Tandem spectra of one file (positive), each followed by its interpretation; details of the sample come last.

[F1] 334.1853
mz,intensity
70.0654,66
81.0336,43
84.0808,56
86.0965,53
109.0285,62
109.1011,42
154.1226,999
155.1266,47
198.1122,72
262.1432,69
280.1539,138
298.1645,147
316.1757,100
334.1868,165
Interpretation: C15H28NO7+; most likely C15H27NO7 as [M+H]+. No structure assigned. (p = 0.97). Elutes at 159 s.
Peak formulas, by exact mass: m/z 70.0654 C4H8N+ | m/z 81.0336 C5H5O+ | m/z 84.0808 C5H10N+ | m/z 86.0965 C5H12N+ | m/z 109.0285 C6H5O2+ | m/z 109.1011 C8H13+ | m/z 154.1226 C9H16NO+ loss of C6H12O6 | m/z 198.1122 C10H16NO3+ loss of C5H12O4 | m/z 262.1432 C15H20NO3+ loss of H8O4 | m/z 280.1539 C15H22NO4+ loss of 3 H2O | m/z 298.1645 C15H24NO5+ loss of 2 H2O | m/z 316.1757 C15H26NO6+ loss of H2O | m/z 334.1868 C15H28NO7+ precursor

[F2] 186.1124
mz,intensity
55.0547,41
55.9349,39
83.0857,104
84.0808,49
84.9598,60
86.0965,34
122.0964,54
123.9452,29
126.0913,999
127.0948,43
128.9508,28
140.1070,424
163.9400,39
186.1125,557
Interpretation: Composition C9H16NO3+; not identified further. (p = 0.99). Elutes at 156 s.
Peak formulas, by exact mass: m/z 55.0547 C4H7+ loss of C5H9NO3 | m/z 83.0857 C6H11+ loss of C3H5NO3 | m/z 84.0808 C5H10N+ loss of C4H6O3 | m/z 122.0964 C8H12N+ loss of CH2O2 + H2O | m/z 126.0913 C7H12NO+ loss of C2H4O2 | m/z 140.1070 C8H14NO+ loss of CH2O2 | m/z 186.1125 C9H16NO3+ precursor

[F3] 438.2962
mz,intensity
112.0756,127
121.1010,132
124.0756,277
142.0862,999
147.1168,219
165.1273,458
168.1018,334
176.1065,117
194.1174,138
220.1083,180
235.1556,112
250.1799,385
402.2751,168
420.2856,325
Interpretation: Composition C23H40N3O5+; not identified further. (p = 0.94). Elutes at 156 s.
Peak formulas, by exact mass: m/z 112.0756 C6H10NO+ | m/z 121.1010 C9H13+ | m/z 124.0756 C7H10NO+ | m/z 142.0862 C7H12NO2+ | m/z 147.1168 C11H15+ | m/z 165.1273 C11H17O+ | m/z 168.1018 C9H14NO2+ | m/z 176.1065 C11H14NO+ | m/z 194.1174 C11H16NO2+ | m/z 220.1083 C11H14N3O2+ | m/z 235.1556 C14H21NO2+• | m/z 250.1799 C15H24NO2+ loss of C8H16N2O3 | m/z 402.2751 C23H36N3O3+ loss of 2 H2O | m/z 420.2856 C23H38N3O4+ loss of H2O

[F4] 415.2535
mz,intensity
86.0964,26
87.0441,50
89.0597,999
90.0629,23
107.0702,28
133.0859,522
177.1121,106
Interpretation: [M+H]+ of C18H38O10. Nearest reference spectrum Nonaethylene glycol, OCCOCCOCCOCCOCCOCCOCCOCCOCCO; the fit is partial, so an isomer is as likely. Elutes at 157 s.
Peak formulas, by exact mass: m/z 87.0441 C4H7O2+ | m/z 89.0597 C4H9O2+ | m/z 107.0702 C4H11O3+ | m/z 133.0859 C6H13O3+ | m/z 177.1121 C8H17O4+

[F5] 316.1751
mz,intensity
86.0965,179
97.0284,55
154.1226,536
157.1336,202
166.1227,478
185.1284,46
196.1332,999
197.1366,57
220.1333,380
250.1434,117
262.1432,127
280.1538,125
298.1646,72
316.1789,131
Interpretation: C15H26NO6+; most likely C15H25NO6 as [M+H]+. No structure assigned. (p = 0.86). Elutes at 154 s.
Peak formulas, by exact mass: m/z 86.0965 C5H12N+ | m/z 97.0284 C5H5O2+ | m/z 154.1226 C9H16NO+ loss of C6H10O5 | m/z 166.1227 C10H16NO+ loss of C5H10O5 | m/z 196.1332 C11H18NO2+ loss of C4H8O4 | m/z 220.1333 C13H18NO2+ loss of C2H8O4 | m/z 250.1434 C14H20NO3+ loss of CH6O3 | m/z 262.1432 C15H20NO3+ loss of 3 H2O | m/z 280.1538 C15H22NO4+ loss of 2 H2O | m/z 298.1646 C15H24NO5+ loss of H2O | m/z 316.1789 C15H26NO6+ precursor

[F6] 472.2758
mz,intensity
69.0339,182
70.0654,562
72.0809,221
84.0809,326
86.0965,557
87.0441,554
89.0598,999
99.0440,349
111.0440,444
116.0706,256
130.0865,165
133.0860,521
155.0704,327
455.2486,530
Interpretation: Composition C20H42NO11+; not identified further. (p = 0.97). Elutes at 156 s.
Peak formulas, by exact mass: m/z 69.0339 C4H5O+ | m/z 87.0441 C4H7O2+ | m/z 89.0598 C4H9O2+ | m/z 99.0440 C5H7O2+ | m/z 111.0440 C6H7O2+ | m/z 133.0860 C6H13O3+ | m/z 155.0704 C8H11O3+ | m/z 455.2486 C20H39O11+ loss of NH3

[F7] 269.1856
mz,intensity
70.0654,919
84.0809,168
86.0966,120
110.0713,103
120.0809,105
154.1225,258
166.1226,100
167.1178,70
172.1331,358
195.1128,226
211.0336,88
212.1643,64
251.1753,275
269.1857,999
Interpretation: C14H25N2O3+; most likely C14H24N2O3 as [M+H]+. No structure assigned. (p = 0.94). Elutes at 156 s.
Peak formulas, by exact mass: m/z 70.0654 C4H8N+ loss of C10H17NO3 | m/z 84.0809 C5H10N+ loss of C9H15NO3 | m/z 86.0966 C5H12N+ loss of C9H13NO3 | m/z 120.0809 C8H10N+ loss of C6H15NO3 | m/z 154.1225 C9H16NO+ loss of C5H9NO2 | m/z 166.1226 C10H16NO+ loss of C4H9NO2 | m/z 167.1178 C9H15N2O+ loss of C5H10O2 | m/z 172.1331 C9H18NO2+ loss of C5H7NO | m/z 195.1128 C10H15N2O2+ loss of C4H10O | m/z 212.1643 C12H22NO2+ loss of C2H3NO | m/z 251.1753 C14H23N2O2+ loss of H2O | m/z 269.1857 C14H25N2O3+ precursor
Ranked candidates for C14H24N2O3 [M+H]+: 0.11 O=C(O)CC1(CNC(=O)C2CCCN2)CCCCC1 | 0.08 NC1(C(=O)NCC2(CC(=O)O)CCCCC2)CCC1 | 0.81 not listed

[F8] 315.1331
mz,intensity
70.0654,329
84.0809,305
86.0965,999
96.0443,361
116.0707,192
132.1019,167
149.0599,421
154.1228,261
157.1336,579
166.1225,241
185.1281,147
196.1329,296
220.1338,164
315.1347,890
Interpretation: Composition C17H19N2O4+; not identified further. Class: Carboxylic acids and derivatives. (p = 0.94). Elutes at 153 s.
Peak formulas, by exact mass: m/z 70.0654 C4H8N+ | m/z 84.0809 C5H10N+ | m/z 86.0965 C5H12N+ | m/z 96.0443 C5H6NO+ | m/z 116.0707 C5H10NO2+ loss of C12H9NO2 | m/z 149.0599 C9H9O2+ loss of C8H10N2O2 | m/z 315.1347 C17H19N2O4+ precursor

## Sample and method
Source: Homo sapiens
Instrument: Q Exactive
Preparation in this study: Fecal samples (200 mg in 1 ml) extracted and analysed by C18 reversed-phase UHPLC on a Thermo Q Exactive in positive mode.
This injection: method: C18 RP UHPLC positive, Q Exactive; treatment: stored dry (no buffer); material: stool
Project: Neurogerm Core buffer-stored samples.
MassIVE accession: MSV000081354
